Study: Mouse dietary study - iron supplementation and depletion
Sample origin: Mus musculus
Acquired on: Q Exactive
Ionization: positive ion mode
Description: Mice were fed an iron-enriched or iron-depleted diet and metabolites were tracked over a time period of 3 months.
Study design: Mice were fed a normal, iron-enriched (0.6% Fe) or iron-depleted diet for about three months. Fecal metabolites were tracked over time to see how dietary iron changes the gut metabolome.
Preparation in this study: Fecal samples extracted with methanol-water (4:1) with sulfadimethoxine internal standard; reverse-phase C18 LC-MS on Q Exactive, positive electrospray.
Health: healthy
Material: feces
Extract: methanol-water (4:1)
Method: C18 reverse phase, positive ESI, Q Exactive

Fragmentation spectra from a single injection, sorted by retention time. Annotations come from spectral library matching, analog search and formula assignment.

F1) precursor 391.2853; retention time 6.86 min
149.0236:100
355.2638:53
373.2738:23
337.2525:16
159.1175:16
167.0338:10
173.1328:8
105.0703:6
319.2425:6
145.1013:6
Main product ions: 373.2738 C24H37O3+, 355.2638 C24H35O2+, 173.1328 C13H17+, 167.0338 C8H7O4+, 159.1175 C12H15+, 149.0236 C8H5O3+. Composition C24H39O4+; not identified further. Class: Steroids and steroid derivatives.

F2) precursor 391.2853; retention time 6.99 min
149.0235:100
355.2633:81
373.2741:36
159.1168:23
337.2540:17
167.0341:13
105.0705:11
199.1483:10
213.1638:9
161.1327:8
Peaks explained: 373.2741 C24H37O3+, 355.2633 C24H35O2+, 337.2540 C24H33O+, 167.0341 C8H7O4+, 159.1168 C12H15+, 149.0235 C8H5O3+. Composition C24H39O4+; not identified further. Class: Steroids and steroid derivatives.

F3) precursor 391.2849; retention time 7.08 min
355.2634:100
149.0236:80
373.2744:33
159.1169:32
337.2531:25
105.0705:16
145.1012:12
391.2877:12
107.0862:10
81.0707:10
Main product ions: 373.2744 C24H37O3+, 355.2634 C24H35O2+, 159.1169 C12H15+, 149.0236 C8H5O3+. Composition C24H39O4+; not identified further. Class: Steroids and steroid derivatives.

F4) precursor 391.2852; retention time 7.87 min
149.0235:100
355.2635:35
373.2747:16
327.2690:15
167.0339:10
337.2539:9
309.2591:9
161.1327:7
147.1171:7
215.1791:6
Assigned ions: 355.2635 C24H35O2+, 149.0235 C8H5O3+. Likely formula C24H38O4 ([M+H]+, ion C24H39O4+). Class: Steroids and steroid derivatives.
Chance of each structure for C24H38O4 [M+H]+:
12-Ketolithocholic acid, CC(CCC(=O)O)C1CCC2C3CCC4CC(O)CCC4(C)C3CC(=O)C12C, p=30%
7alpha-hydroxy-3-oxo-5beta-cholan-24-oate, CC(CCC(=O)O)C1CCC2C3C(O)CC4CC(=O)CCC4(C)C3CCC12C, p=13%
3beta-Hydroxy-11-oxo-5beta-cholan-24-oic Acid, CC(CCC(=O)O)C1CCC2C3CCC4CC(O)CCC4(C)C3C(=O)CC12C, p=9%
CC(CC(O)C(=O)O)C1CCC2C3CCC4CCCCC4(C)C3CC(=O)C12C, p=6%
CC(CC(=O)O)C1CCC2C3CCC4CC(OC=O)CCC4(C)C3CCC12C (in silico), p=3%
something else, p=39%

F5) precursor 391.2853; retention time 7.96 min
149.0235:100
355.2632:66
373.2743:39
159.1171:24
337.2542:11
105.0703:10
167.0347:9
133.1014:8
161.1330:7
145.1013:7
Main product ions: 373.2743 C24H37O3+, 355.2632 C24H35O2+, 159.1171 C12H15+, 149.0235 C8H5O3+. Composition C24H39O4+; not identified further. Class: Steroids and steroid derivatives.

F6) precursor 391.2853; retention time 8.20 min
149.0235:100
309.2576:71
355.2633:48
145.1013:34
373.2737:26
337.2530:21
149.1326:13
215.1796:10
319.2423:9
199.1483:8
The precursor loses H4O2 (two waters) to 355.2633. Neutral formula C24H38O4 ([M+H]+); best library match 12-Ketolithocholic acid, SMILES CC(CCC(=O)O)C1CCC2C3CCC4CC(O)CCC4(C)C3CC(=O)C12C. Belongs to Steroids and steroid derivatives.

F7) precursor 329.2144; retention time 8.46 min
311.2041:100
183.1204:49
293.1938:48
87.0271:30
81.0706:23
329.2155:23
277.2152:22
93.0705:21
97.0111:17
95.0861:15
Assigned ions: 311.2041 C18H31O2S+, 293.1938 C18H29OS+, 183.1204 C11H19S+, 87.0271 C4H7S+. Composition C18H33O3S+; not identified further.

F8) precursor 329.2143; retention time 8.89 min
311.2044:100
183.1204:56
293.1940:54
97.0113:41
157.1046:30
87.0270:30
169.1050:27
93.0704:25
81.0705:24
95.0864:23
Fragments: 311.2044 C18H31O2S+, 183.1204 C11H19S+. Composition C18H33O3S+; not identified further.

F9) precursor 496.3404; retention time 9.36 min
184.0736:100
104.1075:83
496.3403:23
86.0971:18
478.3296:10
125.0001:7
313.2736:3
Peaks explained: 478.3296 C24H49NO6P+, 184.0736 C5H15NO4P+, 125.0001 C2H6O4P+, 104.1075 C5H14NO+, 86.0971 C5H12N+. Lipid: LPC 16:0 (C24H50NO7P, [M+H]+). Branching and the place of the chain on the backbone are not determined.

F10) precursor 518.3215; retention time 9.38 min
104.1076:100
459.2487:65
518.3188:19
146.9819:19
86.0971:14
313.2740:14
Neutral losses: C3H9N (trimethylamine) to 459.2487. Diagnostic: 104.1076 choline. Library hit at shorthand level: LPC 16:0 | C24H50NO7P | [M+Na]+. Compound class: lysophosphatidylcholine.

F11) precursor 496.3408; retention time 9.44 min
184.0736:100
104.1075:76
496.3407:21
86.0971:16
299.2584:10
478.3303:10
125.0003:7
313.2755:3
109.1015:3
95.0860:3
Fragment formulas: 478.3303 C24H49NO6P+, 299.2584 C18H35O3+, 184.0736 C5H15NO4P+, 125.0003 C2H6O4P+, 104.1075 C5H14NO+, 86.0971 C5H12N+. LPC 16:0, C24H50NO7P, [M+H]+; lysophosphatidylcholine by its class-specific fragments. Branching and the place of the chain on the backbone are not determined.

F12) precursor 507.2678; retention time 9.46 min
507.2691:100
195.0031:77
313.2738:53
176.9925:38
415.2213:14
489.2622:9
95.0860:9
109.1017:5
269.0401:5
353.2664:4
[M+Na]+ of LPG 16:0, C22H45O9P.

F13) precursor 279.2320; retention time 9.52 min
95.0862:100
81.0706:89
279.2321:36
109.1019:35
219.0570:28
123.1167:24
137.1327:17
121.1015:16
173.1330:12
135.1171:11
Main product ions: 123.1167 C9H15+, 109.1019 C8H13+, 95.0862 C7H11+, 81.0706 C6H9+. Composition C18H31O2+; not identified further.

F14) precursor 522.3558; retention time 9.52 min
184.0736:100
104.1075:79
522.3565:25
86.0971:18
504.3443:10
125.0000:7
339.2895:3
[M+H]+ of LPC 18:1, C26H52NO7P (rule-based lipid annotation).

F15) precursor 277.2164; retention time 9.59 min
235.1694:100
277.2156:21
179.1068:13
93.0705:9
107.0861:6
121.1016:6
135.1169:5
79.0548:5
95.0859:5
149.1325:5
Fragments: 235.1694 C15H23O2+, 179.1068 C11H15O2+, 107.0861 C8H11+, 93.0705 C7H9+. Composition C18H29O2+; not identified further.

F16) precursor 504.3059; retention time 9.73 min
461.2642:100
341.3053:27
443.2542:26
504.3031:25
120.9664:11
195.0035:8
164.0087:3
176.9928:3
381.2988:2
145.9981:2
Main product ions: 461.2642 C21H43NaO7P+, 341.3053 C21H41O3+. Lipid LPE 18:0 (C23H48NO7P, [M+Na]+), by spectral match. The spectrum gives chain length, not branching or attachment site. Compound class: lysophosphatidylethanolamine.

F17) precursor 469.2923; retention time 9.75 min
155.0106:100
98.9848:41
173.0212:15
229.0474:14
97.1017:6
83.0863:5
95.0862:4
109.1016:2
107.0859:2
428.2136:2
[M+H]+ of LPG O-16:1, C22H45O8P.

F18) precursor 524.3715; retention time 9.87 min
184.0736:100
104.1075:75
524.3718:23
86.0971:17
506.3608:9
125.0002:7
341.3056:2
Assigned ions: 506.3608 C26H53NO6P+, 184.0736 C5H15NO4P+, 104.1075 C5H14NO+, 86.0971 C5H12N+. Level 3: LPC 18:0 | C26H54NO7P | [M+H]+. The spectrum gives chain length, not branching or attachment site.

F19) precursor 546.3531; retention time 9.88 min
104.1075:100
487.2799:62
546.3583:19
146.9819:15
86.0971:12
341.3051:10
Fragment formulas: 487.2799 C23H45NaO7P+, 341.3051 C21H41O3+, 146.9819 C2H5NaO4P+, 104.1075 C5H14NO+, 86.0971 C5H12N+. [M+Na]+ of LPC 18:0, C26H54NO7P; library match, given at the level the spectrum supports. Branching and the place of the chain on the backbone are not determined. Class: lysophosphatidylcholine.

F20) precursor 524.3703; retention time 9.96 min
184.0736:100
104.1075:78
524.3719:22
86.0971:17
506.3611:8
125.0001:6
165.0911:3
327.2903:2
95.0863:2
Fragments: 506.3611 C26H53NO6P+, 184.0736 C5H15NO4P+, 125.0001 C2H6O4P+, 104.1075 C5H14NO+, 86.0971 C5H12N+. Fragments are those of a lysophosphatidylcholine. Mass fits LPC 18:0, C26H54NO7P, as [M+H]+. Branching and the place of the chain on the backbone are not determined.

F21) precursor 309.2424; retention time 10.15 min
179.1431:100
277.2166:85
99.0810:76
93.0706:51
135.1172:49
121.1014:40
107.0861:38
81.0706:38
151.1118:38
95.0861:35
Fragments: 277.2166 C18H29O2+, 179.1431 C12H19O+, 99.0810 C6H11O+, 93.0706 C7H9+. Composition C19H33O3+; not identified further. Class: Fatty Acyls.

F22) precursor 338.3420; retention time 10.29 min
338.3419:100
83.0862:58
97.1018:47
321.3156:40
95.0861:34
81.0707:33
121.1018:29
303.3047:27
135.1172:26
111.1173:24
Assigned ions: 321.3156 C22H41O+, 121.1018 C9H13+, 97.1018 C7H13+, 95.0861 C7H11+, 83.0862 C6H11+, 81.0707 C6H9+. Composition C22H44NO+; not identified further. Class: Fatty Acyls.

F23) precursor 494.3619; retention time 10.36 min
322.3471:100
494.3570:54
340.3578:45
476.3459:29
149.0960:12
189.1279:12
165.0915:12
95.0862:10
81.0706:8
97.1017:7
Fragments: 340.3578 C22H46NO+, 322.3471 C22H44N+, 95.0862 C7H11+. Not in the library, but it fragments like LPE O-16:1 offset by +56.0626 = +C4H8. (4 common, 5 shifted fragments) Ion C25H53NO6P+, neutral C25H52NO6P. The scaffold is a hypothesis.

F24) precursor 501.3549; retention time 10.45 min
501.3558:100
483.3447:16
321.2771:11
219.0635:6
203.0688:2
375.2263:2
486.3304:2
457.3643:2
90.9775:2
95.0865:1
Main product ions: 483.3447 C29H48NaO4+, 321.2771 C19H38NaO2+, 219.0635 C10H12NaO4+, 203.0688 C10H12NaO3+, 95.0865 C7H11+. Likely formula C29H50O5 ([M+Na]+, ion C29H50NaO5+). Class: Prenol lipids.
Chance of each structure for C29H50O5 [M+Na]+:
CC1=C(C)C2(OO)OC(C)(CCCC(C)CCCC(C)CCCC(C)C)CCC23OC3(C)C1=O, p=11%
CC1=C2CCC(C)(CCCC(C)CCCC(C)CCCC(C)C)OC2(OO)C2(C)OC2(C)C1=O, p=6%
something else, p=83%

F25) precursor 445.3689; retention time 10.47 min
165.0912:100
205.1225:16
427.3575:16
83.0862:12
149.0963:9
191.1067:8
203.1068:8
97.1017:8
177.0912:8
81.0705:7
Composition C29H49O3+; not identified further. Class: Prenol lipids.

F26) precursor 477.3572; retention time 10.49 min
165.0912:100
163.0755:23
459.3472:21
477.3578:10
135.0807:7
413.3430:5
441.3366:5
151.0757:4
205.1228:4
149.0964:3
Fragments: 459.3472 C29H47O4+, 165.0912 C10H13O2+, 163.0755 C10H11O2+, 135.0807 C9H11O+. Composition C29H49O5+; not identified further. Class: Prenol lipids.

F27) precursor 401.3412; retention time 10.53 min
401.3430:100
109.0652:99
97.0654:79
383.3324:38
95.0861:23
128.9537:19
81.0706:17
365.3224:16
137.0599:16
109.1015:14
Fragment formulas: 109.0652 C7H9O+, 97.0654 C6H9O+. Composition C27H45O2+; not identified further. Class: Steroids and steroid derivatives.

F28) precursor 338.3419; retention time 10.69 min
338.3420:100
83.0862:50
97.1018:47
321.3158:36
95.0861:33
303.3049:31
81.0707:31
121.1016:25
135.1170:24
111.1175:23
Composition C22H44NO+; not identified further. Class: Fatty Acyls.

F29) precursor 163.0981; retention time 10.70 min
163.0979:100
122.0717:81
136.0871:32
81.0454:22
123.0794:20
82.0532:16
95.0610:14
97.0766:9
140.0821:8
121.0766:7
Fragment formulas: 136.0871 C7H10N3+, 122.0717 C6H8N3+, 121.0766 C7H9N2+, 97.0766 C5H9N2+, 95.0610 C5H7N2+, 81.0454 C4H5N2+. Composition C8H11N4+; not identified further.

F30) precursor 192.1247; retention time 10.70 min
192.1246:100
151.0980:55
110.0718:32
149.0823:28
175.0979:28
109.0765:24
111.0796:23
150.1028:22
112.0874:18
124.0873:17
Composition C9H14N5+; not identified further.

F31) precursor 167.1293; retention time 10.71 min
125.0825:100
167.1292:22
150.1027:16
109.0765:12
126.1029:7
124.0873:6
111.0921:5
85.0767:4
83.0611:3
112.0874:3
Fragment formulas: 150.1027 C8H12N3+, 126.1029 C6H12N3+, 125.0825 C5H9N4+, 124.0873 C6H10N3+, 111.0921 C6H11N2+, 109.0765 C6H9N2+. Likely formula C8H14N4 ([M+H]+, ion C8H15N4+).

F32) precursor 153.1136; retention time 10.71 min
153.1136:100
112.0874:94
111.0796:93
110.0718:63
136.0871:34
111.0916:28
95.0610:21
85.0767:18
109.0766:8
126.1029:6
Fragment formulas: 136.0871 C7H10N3+, 112.0874 C5H10N3+, 111.0916 C6H11N2+, 110.0718 C5H8N3+, 95.0610 C5H7N2+, 85.0767 C4H9N2+. Composition C7H13N4+; not identified further.

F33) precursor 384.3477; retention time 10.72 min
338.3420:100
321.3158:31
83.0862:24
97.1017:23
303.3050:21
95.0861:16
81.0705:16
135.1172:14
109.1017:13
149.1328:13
Peaks explained: 338.3420 C22H44NO+, 321.3158 C22H41O+. Likely formula C23H45NO3 ([M+H]+, ion C23H46NO3+).
Chance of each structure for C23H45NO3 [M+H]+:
23-amino-23-oxotricosanoic acid, NC(=O)CCCCCCCCCCCCCCCCCCCCCC(=O)O, p=14%
something else, p=86%

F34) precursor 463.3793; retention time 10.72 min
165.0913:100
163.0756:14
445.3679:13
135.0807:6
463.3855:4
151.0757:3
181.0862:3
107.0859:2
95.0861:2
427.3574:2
Assigned ions: 165.0913 C10H13O2+, 163.0756 C10H11O2+. Composition C29H51O4+; not identified further. Class: Prenol lipids.

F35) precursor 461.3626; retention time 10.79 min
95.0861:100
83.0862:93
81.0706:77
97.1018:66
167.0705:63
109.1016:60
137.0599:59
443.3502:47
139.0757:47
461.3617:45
Fragment formulas: 95.0861 C7H11+, 83.0862 C6H11+. Composition C29H49O4+; not identified further.

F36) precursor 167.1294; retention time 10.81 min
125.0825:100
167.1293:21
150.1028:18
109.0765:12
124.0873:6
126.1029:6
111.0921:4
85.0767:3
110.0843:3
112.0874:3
Fragments: 150.1028 C8H12N3+, 125.0825 C5H9N4+, 124.0873 C6H10N3+, 109.0765 C6H9N2+. Likely formula C8H14N4 ([M+H]+, ion C8H15N4+).

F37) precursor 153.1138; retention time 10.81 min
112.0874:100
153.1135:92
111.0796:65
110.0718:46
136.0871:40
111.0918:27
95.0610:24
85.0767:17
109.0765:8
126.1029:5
Peaks explained: 136.0871 C7H10N3+, 112.0874 C5H10N3+, 111.0918 C6H11N2+, 110.0718 C5H8N3+. Composition C7H13N4+; not identified further.

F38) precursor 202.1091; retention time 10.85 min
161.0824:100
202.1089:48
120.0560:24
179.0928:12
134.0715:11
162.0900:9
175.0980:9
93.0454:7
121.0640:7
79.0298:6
Peaks explained: 175.0980 C9H11N4+, 161.0824 C8H9N4+, 134.0715 C7H8N3+, 120.0560 C6H6N3+. Composition C10H12N5+; not identified further.
